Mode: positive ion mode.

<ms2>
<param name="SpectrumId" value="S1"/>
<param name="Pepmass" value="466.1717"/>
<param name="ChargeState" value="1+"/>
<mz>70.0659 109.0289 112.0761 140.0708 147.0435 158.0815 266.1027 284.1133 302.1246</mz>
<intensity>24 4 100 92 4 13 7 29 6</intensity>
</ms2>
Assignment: The ion is best explained as C22H28NO10+. Retention 654 s.
Assigned peaks: m/z 109.0289 C6H5O2+ | m/z 147.0435 C9H7O2+ | m/z 158.0815 C7H12NO3+ | m/z 266.1027 C13H16NO5+ | m/z 284.1133 C13H18NO6+ (C9H10O4 lost) | m/z 302.1246 C13H20NO7+ (C9H8O3 lost)

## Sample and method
Species: Piper methysticum
Instrument: Q Exactive
Strain: Issa
Material: leaf
Dataset: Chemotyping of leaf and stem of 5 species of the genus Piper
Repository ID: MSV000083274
